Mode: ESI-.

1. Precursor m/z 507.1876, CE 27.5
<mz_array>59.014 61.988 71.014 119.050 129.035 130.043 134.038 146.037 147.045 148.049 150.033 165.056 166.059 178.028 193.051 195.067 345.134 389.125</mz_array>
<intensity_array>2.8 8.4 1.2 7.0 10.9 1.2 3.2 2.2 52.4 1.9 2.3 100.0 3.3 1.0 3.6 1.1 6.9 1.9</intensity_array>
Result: Likely formula C25H32O11 ([M-H]-, ion C25H31O11-). Estimated probability 0.99.

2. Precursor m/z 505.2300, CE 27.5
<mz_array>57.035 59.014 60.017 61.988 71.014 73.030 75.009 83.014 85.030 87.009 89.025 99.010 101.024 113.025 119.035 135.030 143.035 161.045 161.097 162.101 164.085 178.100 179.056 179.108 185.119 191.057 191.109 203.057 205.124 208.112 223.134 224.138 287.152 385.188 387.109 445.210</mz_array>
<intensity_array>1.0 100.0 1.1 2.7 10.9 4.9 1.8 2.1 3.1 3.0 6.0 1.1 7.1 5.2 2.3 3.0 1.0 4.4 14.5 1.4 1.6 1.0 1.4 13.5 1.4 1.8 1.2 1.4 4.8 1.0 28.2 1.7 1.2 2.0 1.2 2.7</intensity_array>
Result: The ion is C23H37O12-. Estimated probability 0.99.

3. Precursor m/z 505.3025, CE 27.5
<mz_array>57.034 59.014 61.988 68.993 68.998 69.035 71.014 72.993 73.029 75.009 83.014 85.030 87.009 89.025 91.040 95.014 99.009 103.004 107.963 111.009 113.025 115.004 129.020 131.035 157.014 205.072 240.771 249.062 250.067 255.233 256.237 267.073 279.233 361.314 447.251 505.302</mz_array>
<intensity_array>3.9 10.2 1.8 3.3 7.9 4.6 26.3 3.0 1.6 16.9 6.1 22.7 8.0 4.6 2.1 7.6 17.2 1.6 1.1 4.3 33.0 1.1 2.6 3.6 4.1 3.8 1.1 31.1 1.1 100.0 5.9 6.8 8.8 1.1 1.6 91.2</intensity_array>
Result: Assigned ions: 255.233 C16H31O2-, 113.025 C5H5O3-. The ion is C25H45O10-. Estimated probability 0.99.

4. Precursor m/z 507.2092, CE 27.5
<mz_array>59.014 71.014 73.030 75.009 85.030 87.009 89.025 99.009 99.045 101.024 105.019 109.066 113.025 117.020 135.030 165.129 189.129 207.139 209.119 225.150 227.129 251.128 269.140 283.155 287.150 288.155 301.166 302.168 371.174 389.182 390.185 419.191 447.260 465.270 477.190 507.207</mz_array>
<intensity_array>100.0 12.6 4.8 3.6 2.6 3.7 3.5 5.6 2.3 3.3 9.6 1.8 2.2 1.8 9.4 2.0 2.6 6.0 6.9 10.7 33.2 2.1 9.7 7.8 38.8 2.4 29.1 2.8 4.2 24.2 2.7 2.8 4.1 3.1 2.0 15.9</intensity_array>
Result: Fragment formulas: 287.150 C14H23O6-, 59.014 C2H3O2-. Tentative composition C22H35O13-. Estimated probability 0.83.

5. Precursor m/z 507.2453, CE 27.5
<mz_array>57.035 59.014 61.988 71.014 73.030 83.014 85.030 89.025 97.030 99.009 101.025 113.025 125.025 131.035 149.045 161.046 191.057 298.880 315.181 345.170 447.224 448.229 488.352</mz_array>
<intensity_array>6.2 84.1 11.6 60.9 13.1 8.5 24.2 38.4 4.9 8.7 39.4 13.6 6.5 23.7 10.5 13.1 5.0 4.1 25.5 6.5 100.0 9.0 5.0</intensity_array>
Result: Fragments: 447.224 C21H35O10-, 71.014 C3H3O2-, 59.014 C2H3O2-. The ion is C23H39O12-. Class: Prenol lipids. Estimated probability 1.00.

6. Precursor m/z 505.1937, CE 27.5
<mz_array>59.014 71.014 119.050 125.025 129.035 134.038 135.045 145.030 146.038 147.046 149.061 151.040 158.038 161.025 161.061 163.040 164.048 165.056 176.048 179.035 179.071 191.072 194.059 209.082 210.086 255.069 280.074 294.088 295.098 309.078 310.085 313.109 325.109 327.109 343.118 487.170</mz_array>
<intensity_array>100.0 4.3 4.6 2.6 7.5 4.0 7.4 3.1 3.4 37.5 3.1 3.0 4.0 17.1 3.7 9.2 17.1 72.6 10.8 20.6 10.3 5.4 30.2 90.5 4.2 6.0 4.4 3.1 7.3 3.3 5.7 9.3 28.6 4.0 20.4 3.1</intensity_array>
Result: Unassigned.

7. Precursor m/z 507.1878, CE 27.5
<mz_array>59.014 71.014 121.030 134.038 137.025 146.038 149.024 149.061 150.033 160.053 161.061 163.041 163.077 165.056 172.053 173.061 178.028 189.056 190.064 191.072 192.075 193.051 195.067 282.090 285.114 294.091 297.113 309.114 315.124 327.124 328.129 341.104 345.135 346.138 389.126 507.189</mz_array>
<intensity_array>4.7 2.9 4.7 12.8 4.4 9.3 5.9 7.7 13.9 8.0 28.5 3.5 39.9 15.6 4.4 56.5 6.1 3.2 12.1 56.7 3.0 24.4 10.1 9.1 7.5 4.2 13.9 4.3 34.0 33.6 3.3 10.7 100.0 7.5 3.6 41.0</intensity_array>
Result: Likely formula C25H32O11 ([M-H]-, ion C25H31O11-). Estimated probability 0.98.

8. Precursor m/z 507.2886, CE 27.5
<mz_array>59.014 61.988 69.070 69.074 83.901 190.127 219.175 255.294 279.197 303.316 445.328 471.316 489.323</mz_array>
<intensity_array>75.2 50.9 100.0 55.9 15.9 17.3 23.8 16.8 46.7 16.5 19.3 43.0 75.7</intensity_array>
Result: Unassigned.

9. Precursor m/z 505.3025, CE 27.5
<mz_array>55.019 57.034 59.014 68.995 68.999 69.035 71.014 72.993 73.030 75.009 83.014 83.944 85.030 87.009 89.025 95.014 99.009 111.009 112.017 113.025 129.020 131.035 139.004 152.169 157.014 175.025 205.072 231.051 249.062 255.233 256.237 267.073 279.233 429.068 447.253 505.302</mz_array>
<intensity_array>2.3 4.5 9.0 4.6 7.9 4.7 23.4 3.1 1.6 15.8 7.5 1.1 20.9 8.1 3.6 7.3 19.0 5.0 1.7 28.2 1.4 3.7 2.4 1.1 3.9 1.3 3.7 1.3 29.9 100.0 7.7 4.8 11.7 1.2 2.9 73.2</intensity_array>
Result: Fragments: 255.233 C16H31O2-, 249.062 C9H13O8-, 113.025 C5H5O3-. The ion is C25H45O10-. Estimated probability 0.99.

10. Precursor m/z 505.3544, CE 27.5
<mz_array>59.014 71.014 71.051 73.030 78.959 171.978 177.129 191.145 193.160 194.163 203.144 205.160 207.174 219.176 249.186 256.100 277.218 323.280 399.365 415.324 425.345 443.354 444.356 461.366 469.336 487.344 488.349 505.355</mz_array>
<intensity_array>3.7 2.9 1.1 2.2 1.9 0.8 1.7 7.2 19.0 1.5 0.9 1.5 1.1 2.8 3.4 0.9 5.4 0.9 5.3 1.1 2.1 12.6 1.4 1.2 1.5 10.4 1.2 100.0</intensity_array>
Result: Likely formula C30H50O6 ([M-H]-, ion C30H49O6-). Estimated probability 0.99.

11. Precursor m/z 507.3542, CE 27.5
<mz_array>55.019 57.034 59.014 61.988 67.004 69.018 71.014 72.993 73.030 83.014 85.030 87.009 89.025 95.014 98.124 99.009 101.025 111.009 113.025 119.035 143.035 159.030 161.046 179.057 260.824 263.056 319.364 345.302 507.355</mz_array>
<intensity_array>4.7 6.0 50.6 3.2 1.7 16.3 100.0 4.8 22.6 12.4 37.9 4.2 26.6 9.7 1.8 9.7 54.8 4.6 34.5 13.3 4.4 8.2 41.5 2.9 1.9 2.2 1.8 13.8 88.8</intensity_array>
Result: Fragment formulas: 161.046 C6H9O5-, 113.025 C5H5O3-, 101.025 C4H5O3-, 85.030 C4H5O2-, 71.014 C3H3O2-, 59.014 C2H3O2-. Likely formula C26H52O9 ([M-H]-, ion C26H51O9-). Estimated probability 0.98.

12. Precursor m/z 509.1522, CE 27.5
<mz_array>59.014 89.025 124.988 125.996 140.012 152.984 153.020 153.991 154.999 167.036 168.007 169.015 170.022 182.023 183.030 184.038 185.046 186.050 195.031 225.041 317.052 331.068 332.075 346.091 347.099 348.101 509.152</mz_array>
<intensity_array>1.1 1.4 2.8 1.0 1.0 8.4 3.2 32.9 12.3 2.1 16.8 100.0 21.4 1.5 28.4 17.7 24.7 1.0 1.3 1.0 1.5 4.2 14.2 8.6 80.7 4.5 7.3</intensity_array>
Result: Likely formula C20H30O15 ([M-H]-, ion C20H29O15-). Estimated probability 0.99.
Chance of each structure for C20H30O15 [M-H]-: COc1cc(OC2OC(CO)C(O)C(O)C2O)c(O)c(OC)c1OC1OC(CO)C(O)C(O)C1O (in silico): 0.09; COc1cc(OC2OC(CO)C(O)C(O)C2O)c(OC2OC(CO)C(O)C(O)C2O)c(OC)c1O (in silico): 0.05; COc1c(OC2OC(CO)C(O)C(O)C2O)cc(O)c(OC2OC(CO)C(O)C(O)C2O)c1OC (in silico): 0.04; something else: 0.82

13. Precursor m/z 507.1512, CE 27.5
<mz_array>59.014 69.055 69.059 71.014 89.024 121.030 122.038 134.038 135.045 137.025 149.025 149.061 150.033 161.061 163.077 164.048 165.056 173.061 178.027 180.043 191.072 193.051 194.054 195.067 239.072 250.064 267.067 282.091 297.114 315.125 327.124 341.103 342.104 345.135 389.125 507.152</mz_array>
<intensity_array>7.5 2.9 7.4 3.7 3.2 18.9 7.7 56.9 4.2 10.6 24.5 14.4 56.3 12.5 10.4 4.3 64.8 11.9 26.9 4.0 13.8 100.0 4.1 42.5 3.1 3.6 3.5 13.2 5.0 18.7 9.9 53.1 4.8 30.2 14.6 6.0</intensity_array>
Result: Likely formula C24H28O12 ([M-H]-, ion C24H27O12-). Estimated probability 0.83.

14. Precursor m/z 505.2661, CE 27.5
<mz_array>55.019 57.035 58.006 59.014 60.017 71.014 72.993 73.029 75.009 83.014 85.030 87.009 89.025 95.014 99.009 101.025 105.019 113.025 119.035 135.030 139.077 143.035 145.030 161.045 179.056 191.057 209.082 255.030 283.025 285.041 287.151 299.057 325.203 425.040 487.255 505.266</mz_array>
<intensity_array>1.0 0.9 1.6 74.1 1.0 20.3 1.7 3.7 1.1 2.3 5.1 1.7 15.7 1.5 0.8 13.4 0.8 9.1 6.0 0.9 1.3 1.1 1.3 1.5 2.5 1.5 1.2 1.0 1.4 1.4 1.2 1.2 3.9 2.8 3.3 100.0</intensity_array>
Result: Likely formula C24H42O11 ([M-H]-, ion C24H41O11-). Estimated probability 0.89.

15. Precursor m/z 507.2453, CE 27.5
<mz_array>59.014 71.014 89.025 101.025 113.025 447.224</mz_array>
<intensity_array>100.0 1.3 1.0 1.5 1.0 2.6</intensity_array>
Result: The ion is C23H39O12-. Estimated probability 1.00.

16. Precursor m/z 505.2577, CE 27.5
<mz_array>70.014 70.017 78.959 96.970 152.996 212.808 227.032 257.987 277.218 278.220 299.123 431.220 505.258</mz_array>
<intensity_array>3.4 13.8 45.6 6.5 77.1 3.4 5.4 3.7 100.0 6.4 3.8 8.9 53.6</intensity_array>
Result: Main product ions: 277.218 C18H29O2-, 227.032 C6H12O7P-, 152.996 C3H6O5P-, 96.970 H2O4P-, 78.959 O3P-. LPG 18:3, C24H43O9P, [M-H]-; lysophosphatidylglycerol by its class-specific fragments.

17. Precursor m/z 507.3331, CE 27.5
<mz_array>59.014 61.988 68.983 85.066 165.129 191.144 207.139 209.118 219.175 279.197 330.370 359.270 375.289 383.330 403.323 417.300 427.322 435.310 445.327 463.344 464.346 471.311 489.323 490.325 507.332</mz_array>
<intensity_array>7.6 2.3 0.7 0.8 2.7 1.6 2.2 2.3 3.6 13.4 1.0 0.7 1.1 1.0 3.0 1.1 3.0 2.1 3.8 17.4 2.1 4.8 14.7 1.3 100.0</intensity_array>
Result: The ion is C29H47O7-. Estimated probability 0.99.

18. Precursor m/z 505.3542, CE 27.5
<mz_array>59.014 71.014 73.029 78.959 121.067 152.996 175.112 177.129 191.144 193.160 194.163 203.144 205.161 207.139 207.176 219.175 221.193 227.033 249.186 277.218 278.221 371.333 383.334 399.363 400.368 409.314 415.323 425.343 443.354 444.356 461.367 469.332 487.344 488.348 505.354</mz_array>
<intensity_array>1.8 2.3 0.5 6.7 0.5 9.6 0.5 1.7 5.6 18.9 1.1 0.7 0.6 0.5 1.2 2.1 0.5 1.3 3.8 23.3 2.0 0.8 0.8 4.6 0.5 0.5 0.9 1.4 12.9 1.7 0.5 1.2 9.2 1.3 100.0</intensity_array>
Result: Likely formula C30H50O6 ([M-H]-, ion C30H49O6-). Estimated probability 0.99.

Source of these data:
Species named by the depositors: Platycodon grandiflorus
Acquired on: Q Exactive
Dataset: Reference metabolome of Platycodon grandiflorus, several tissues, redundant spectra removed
